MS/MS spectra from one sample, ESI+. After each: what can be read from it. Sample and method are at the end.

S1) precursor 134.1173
• m/z 56.0496 y 1 ion C3H6N+
• m/z 57.0336 y 2 ion C3H5O+
• m/z 58.0652 y 1 ion C3H8N+
• m/z 72.0806 y 5 ion C4H10N+
• m/z 79.0541 y 2
• m/z 86.0599 y 2 ion C4H8NO+
• m/z 90.0912 y 7 ion C4H12NO+
• m/z 104.0704 y 2 ion C4H10NO2+
• m/z 106.0650 y 2
• m/z 116.0703 y 3
• m/z 134.1172 y 100 ion C6H16NO2+ (precursor)
-> Composition C6H16NO2+; not identified further. Retention 111 s.
Possible structures for C6H16NO2 [M]+ (probability): bis(2-hydroxyethyl)-dimethylazanium, C[N+](C)(CCO)CCO 13%; none of these 87%

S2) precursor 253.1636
• m/z 59.0492 y 13 ion C3H7O+
• m/z 87.0439 y 4 ion C4H7O2+
• m/z 89.0596 y 100 ion C4H9O2+
• m/z 98.9840 y 13
• m/z 103.0752 y 6 ion C5H11O2+
• m/z 107.0701 y 5 ion C4H11O3+
• m/z 133.0858 y 24 ion C6H13O3+
• m/z 172.9771 y 5
• m/z 177.1124 y 5 ion C8H17O4+
• m/z 197.1167 y 4
-> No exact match. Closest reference: Tetraethyleneglycol monobutyl ether, CCCCOCCOCCOCCOCCO ([M+H]+ 251.1853), shifted by +1.9793 (+O -CH2). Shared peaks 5, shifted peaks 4. So [M+H]+ of C11H24O6. The scaffold is a hypothesis. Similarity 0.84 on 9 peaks. Retention 657 s.

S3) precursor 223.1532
• m/z 59.0492 y 23 ion C3H7O+
• m/z 89.0595 y 100 ion C4H9O2+
• m/z 95.0853 y 6 ion C7H11+
• m/z 103.0752 y 16 ion C5H11O2+
• m/z 107.0853 y 5 ion C8H11+
• m/z 135.1164 y 5
• m/z 147.1010 y 5 ion C7H15O3+
• m/z 149.0957 y 6
• m/z 163.1116 y 5
• m/z 163.1478 y 6
• m/z 177.1633 y 5
• m/z 187.1476 y 5
• m/z 205.1217 y 8
• m/z 205.1582 y 31
-> C10H23O5+; most likely C10H22O5 as [M+H]+. No structure assigned. Likely class: Organooxygen compounds. Retention 699 s.

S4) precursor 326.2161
• m/z 57.0236 y 4
• m/z 87.0439 y 6 ion C4H7O2+
• m/z 89.0595 y 100 ion C4H9O2+
• m/z 92.9966 y 3
• m/z 97.0647 y 7 ion C6H9O+
• m/z 101.0595 y 51 ion C5H9O2+
• m/z 115.0751 y 55 ion C6H11O2+
• m/z 133.0855 y 32 ion C6H13O3+
• m/z 145.0854 y 4
• m/z 151.0501 y 3
• m/z 177.1115 y 15 ion C8H17O4+
• m/z 253.1670 y 4
• m/z 259.2910 y 3
• m/z 265.9984 y 5
-> C14H32NO7+; most likely C14H28O7 as [M+NH4]+. No structure assigned. Retention 718 s.
Possible structures for C14H28O7 [M+NH4]+ (probability): C=COCCOCCOCCOCCOCCOCCO 15%; 21-Crown-7, C1COCCOCCOCCOCCOCCOCCO1 4%; none of these 81%

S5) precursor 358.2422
• m/z 59.0492 y 5 ion C3H7O+
• m/z 87.0439 y 8 ion C4H7O2+
• m/z 89.0595 y 100 ion C4H9O2+
• m/z 103.0751 y 4
• m/z 131.0701 y 3
• m/z 133.0856 y 52 ion C6H13O3+
• m/z 177.1118 y 15 ion C8H17O4+
-> C15H36NO8+; most likely C15H32O8 as [M+NH4]+. No structure assigned. Retention 721 s.
Possible structures for C15H32O8 [M+NH4]+ (probability): COCCOCCOCCOCCOCCOCCOCCO 30%; OCCCOCCOCCOCCOCCOCCOCCO 19%; CC(O)COCCOCCOCCOCCOCCOCCO 17%; CC(CO)OCCOCCOCCOCCOCCOCCO (in silico) 3%; none of these 31%

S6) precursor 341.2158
• m/z 59.0492 y 7 ion C3H7O+
• m/z 87.0440 y 9 ion C4H7O2+
• m/z 89.0596 y 100 ion C4H9O2+
• m/z 103.0752 y 3
• m/z 107.0701 y 3
• m/z 133.0857 y 39 ion C6H13O3+
• m/z 177.1119 y 5 ion C8H17O4+
-> C15H33O8+; most likely C15H32O8 as [M+H]+. No structure assigned. Likely class: Organooxygen compounds. Retention 724 s.
Possible structures for C15H32O8 [M+H]+ (probability): CC(O)COCCOCCOCCOCCOCCOCCO 26%; COCCOCCOCCOCCOCCOCCOCCO 21%; OCCCOCCOCCOCCOCCOCCOCCO 10%; CC(CO)OCCOCCOCCOCCOCCOCCO (in silico) 8%; none of these 35%

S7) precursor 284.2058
• m/z 59.0493 y 18 ion C3H7O+
• m/z 87.0441 y 5 ion C4H7O2+
• m/z 89.0596 y 100 ion C4H9O2+
• m/z 91.1136 y 4
• m/z 103.0753 y 19 ion C5H11O2+
• m/z 133.0858 y 82 ion C6H13O3+
• m/z 136.0757 y 13
• m/z 137.0791 y 5
• m/z 147.1015 y 14 ion C7H15O3+
• m/z 191.1275 y 10 ion C9H19O4+
• m/z 252.0210 y 5
• m/z 267.1796 y 10 ion C12H27O6+
• m/z 269.9937 y 46
• m/z 270.0313 y 12
-> C12H30NO6+; most likely C12H26O6 as [M+NH4]+. No structure assigned. Retention 727 s.
Possible structures for C12H26O6 [M+NH4]+ (probability): CC(O)COC(C)COCCOCCOCCO (in silico) 9%; OCCCOCCCOCCOCCOCCO (in silico) 4%; none of these 87%

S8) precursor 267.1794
• m/z 59.0492 y 31 ion C3H7O+
• m/z 87.0440 y 4
• m/z 89.0596 y 100 ion C4H9O2+
• m/z 103.0752 y 13 ion C5H11O2+
• m/z 107.0702 y 4
• m/z 133.0857 y 56 ion C6H13O3+
• m/z 147.1013 y 6 ion C7H15O3+
-> C12H27O6+; most likely C12H26O6 as [M+H]+. No structure assigned. Likely class: Organooxygen compounds. Retention 728 s.
Possible structures for C12H26O6 [M+H]+ (probability): CC(O)COCCOCCOCCOCC(C)O 8%; CC(CO)OCCOCCOCCOC(C)CO 5%; OCCCOCCOCCOCCOCCCO 5%; CC(CO)OCC(C)OCCOCCOCCO (in silico) 4%; CC(O)COC(C)COCCOCCOCCO (in silico) 3%; none of these 75%

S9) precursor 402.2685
• m/z 59.0492 y 5 ion C3H7O+
• m/z 87.0440 y 11 ion C4H7O2+
• m/z 89.0596 y 100 ion C4H9O2+
• m/z 103.0752 y 4
• m/z 107.0701 y 3
• m/z 131.0701 y 4
• m/z 133.0857 y 63 ion C6H13O3+
• m/z 177.1118 y 10 ion C8H17O4+
-> C17H40NO9+; most likely C17H36O9 as [M+NH4]+. No structure assigned. Retention 745 s.
Possible structures for C17H36O9 [M+NH4]+ (probability): COCCOCCOCCOCCOCCOCCOCCOCCO 23%; OCCOCCOCCOCCCOCCOCCOCCOCCO (in silico) 6%; OCCOCCOCCCOCCOCCOCCOCCOCCO (in silico) 3%; none of these 68%

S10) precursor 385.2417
• m/z 59.0492 y 7 ion C3H7O+
• m/z 87.0439 y 10 ion C4H7O2+
• m/z 89.0596 y 100 ion C4H9O2+
• m/z 103.0752 y 4
• m/z 133.0857 y 43 ion C6H13O3+
• m/z 177.1120 y 5 ion C8H17O4+
• m/z 216.1380 y 6
• m/z 274.1796 y 6
• m/z 292.1898 y 6
-> C17H37O9+; most likely C17H36O9 as [M+H]+. No structure assigned. Retention 747 s.
Possible structures for C17H36O9 [M+H]+ (probability): COCCOCCOCCOCCOCCOCCOCCOCCO 15%; CC(CO)OCCOCCOCCOCCOCCOCCOCCO (in silico) 8%; CC(O)COCCOCCOCCOCCOCCOCCOCCO 5%; OCCCOCCOCCOCCOCCOCCOCCOCCO (in silico) 3%; none of these 69%

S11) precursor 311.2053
• m/z 59.0492 y 15 ion C3H7O+
• m/z 87.0439 y 5 ion C4H7O2+
• m/z 89.0595 y 100 ion C4H9O2+
• m/z 103.0752 y 7 ion C5H11O2+
• m/z 107.0701 y 3
• m/z 133.0856 y 29 ion C6H13O3+
• m/z 147.1012 y 5 ion C7H15O3+
• m/z 177.1118 y 5 ion C8H17O4+
-> C14H31O7+; most likely C14H30O7 as [M+H]+. No structure assigned. Likely class: Organooxygen compounds. Retention 758 s.
Possible structures for C14H30O7 [M+H]+ (probability): CC(O)COC(C)COCCOCCOCCOCCO (in silico) 8%; CC(CO)OCC(C)OCCOCCOCCOCCO (in silico) 7%; CC(O)COCCOCCOCCOCCOCC(C)O (in silico) 3%; none of these 82%

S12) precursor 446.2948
• m/z 59.0492 y 6 ion C3H7O+
• m/z 87.0439 y 14 ion C4H7O2+
• m/z 89.0595 y 100 ion C4H9O2+
• m/z 103.0751 y 4
• m/z 107.0701 y 3
• m/z 131.0700 y 4 ion C6H11O3+
• m/z 133.0856 y 55 ion C6H13O3+
• m/z 177.1117 y 10 ion C8H17O4+
-> C19H44NO10+; most likely C19H40O10 as [M+NH4]+. No structure assigned. Likely class: Organooxygen compounds. Retention 764 s.
Possible structures for C19H40O10 [M+NH4]+ (probability): CC(O)COCCOCCOCCOCCOCCOCCOCCOCCO 27%; CC(CO)OCCOCCOCCOCCOCCOCCOCCOCCO (in silico) 9%; nonaethylene glycol monomethyl ether, COCCOCCOCCOCCOCCOCCOCCOCCOCCO 7%; OCCCOCCOCCOCCOCCOCCOCCOCCOCCO (in silico) 4%; none of these 53%

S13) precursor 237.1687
• m/z 59.0492 y 100 ion C3H7O+
• m/z 81.0697 y 3
• m/z 95.0854 y 4
• m/z 103.0751 y 58 ion C5H11O2+
• m/z 121.1010 y 4 ion C9H13+
• m/z 177.0907 y 4
• m/z 177.1269 y 3
• m/z 191.1062 y 7
• m/z 191.1425 y 4
• m/z 194.0959 y 4
• m/z 219.0482 y 6
• m/z 219.1009 y 7
• m/z 219.1380 y 9
• m/z 223.0627 y 4
-> C11H25O5+; most likely C11H24O5 as [M+H]+. No structure assigned. Retention 782 s.

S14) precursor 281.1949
• m/z 59.0492 y 56 ion C3H7O+
• m/z 87.0439 y 4
• m/z 89.0595 y 100 ion C4H9O2+
• m/z 103.0752 y 20 ion C5H11O2+
• m/z 107.0700 y 3
• m/z 147.1012 y 12 ion C7H15O3+
-> C13H29O6+; most likely C13H28O6 as [M+H]+. No structure assigned. Retention 792 s.

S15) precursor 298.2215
• m/z 59.0492 y 36 ion C3H7O+
• m/z 87.0441 y 5 ion C4H7O2+
• m/z 89.0595 y 100 ion C4H9O2+
• m/z 101.0592 y 4 ion C5H9O2+
• m/z 103.0752 y 23 ion C5H11O2+
• m/z 117.0909 y 6 ion C6H13O2+
• m/z 147.1011 y 32 ion C7H15O3+
• m/z 161.1166 y 3
• m/z 200.1770 y 3
• m/z 205.1425 y 3
• m/z 240.0272 y 36
• m/z 252.0205 y 10
• m/z 270.0314 y 18
• m/z 281.1949 y 4
-> Composition C13H32NO6+; not identified further. Another ion of the same compound would help confirm this. Retention 792 s.

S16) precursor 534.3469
• m/z 59.0492 y 5 ion C3H7O+
• m/z 87.0439 y 19 ion C4H7O2+
• m/z 89.0595 y 100 ion C4H9O2+
• m/z 131.0700 y 4 ion C6H11O3+
• m/z 133.0856 y 49 ion C6H13O3+
• m/z 177.1117 y 8 ion C8H17O4+
-> C23H52NO12+; most likely C23H48O12 as [M+NH4]+. No structure assigned. Likely class: Organooxygen compounds. Retention 794 s.
Possible structures for C23H48O12 [M+NH4]+ (probability): CC(O)COCCOCCOCCOCCOCCOCCOCCOCCOCCOCCO 30%; COCCOCCOCCOCCOCCOCCOCCOCCOCCOCCOCCO 28%; OCCCOCCOCCOCCOCCOCCOCCOCCOCCOCCOCCO 12%; CC(CO)OCCOCCOCCOCCOCCOCCOCCOCCOCCOCCO (in silico) 3%; none of these 27%

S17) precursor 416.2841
• m/z 59.0492 y 7 ion C3H7O+
• m/z 87.0439 y 9 ion C4H7O2+
• m/z 89.0595 y 100 ion C4H9O2+
• m/z 103.0751 y 5 ion C5H11O2+
• m/z 131.0700 y 4
• m/z 133.0856 y 58 ion C6H13O3+
• m/z 147.1012 y 4 ion C7H15O3+
• m/z 177.1117 y 14 ion C8H17O4+
-> C18H42NO9+; most likely C18H38O9 as [M+NH4]+. No structure assigned. Likely class: Organooxygen compounds. Retention 799 s.
Possible structures for C18H38O9 [M+NH4]+ (probability): CC(O)COC(C)COCCOCCOCCOCCOCCOCCO (in silico) 13%; COCCOCCOCCOCCOCCOCCOCCOCCCO 5%; COCCOCCOCCOCCOCCOCCOCCOCCOC 5%; CC(CO)OCC(C)OCCOCCOCCOCCOCCOCCO (in silico) 3%; none of these 74%

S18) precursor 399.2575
• m/z 59.0491 y 4 ion C3H7O+
• m/z 87.0439 y 11 ion C4H7O2+
• m/z 89.0595 y 100 ion C4H9O2+
• m/z 107.0701 y 4
• m/z 133.0856 y 34 ion C6H13O3+
• m/z 177.1118 y 6 ion C8H17O4+
-> C18H39O9+; most likely C18H38O9 as [M+H]+. No structure assigned. Likely class: Organooxygen compounds. Retention 805 s.

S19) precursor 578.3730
• m/z 59.0492 y 5 ion C3H7O+
• m/z 87.0439 y 21 ion C4H7O2+
• m/z 89.0595 y 100 ion C4H9O2+
• m/z 107.0701 y 3
• m/z 131.0699 y 4 ion C6H11O3+
• m/z 133.0856 y 50 ion C6H13O3+
• m/z 177.1118 y 8 ion C8H17O4+
-> C25H56NO13+; most likely C25H52O13 as [M+NH4]+. No structure assigned. Likely class: Organooxygen compounds. Retention 806 s.
Possible structures for C25H52O13 [M+NH4]+ (probability): COCCOCCOCCOCCOCCOCCOCCOCCOCCOCCOCCOCCO 30%; CC(O)COCCOCCOCCOCCOCCOCCOCCOCCOCCOCCOCCO 13%; OCCCOCCOCCOCCOCCOCCOCCOCCOCCOCCOCCOCCO (in silico) 4%; none of these 53%

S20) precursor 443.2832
• m/z 59.0492 y 6 ion C3H7O+
• m/z 87.0439 y 14 ion C4H7O2+
• m/z 89.0595 y 100 ion C4H9O2+
• m/z 131.0700 y 3
• m/z 133.0856 y 43 ion C6H13O3+
• m/z 177.1116 y 5 ion C8H17O4+
-> C20H43O10+; most likely C20H42O10 as [M+H]+. No structure assigned. Likely class: Organooxygen compounds. Retention 809 s.

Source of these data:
Instrument: Q Exactive HF
This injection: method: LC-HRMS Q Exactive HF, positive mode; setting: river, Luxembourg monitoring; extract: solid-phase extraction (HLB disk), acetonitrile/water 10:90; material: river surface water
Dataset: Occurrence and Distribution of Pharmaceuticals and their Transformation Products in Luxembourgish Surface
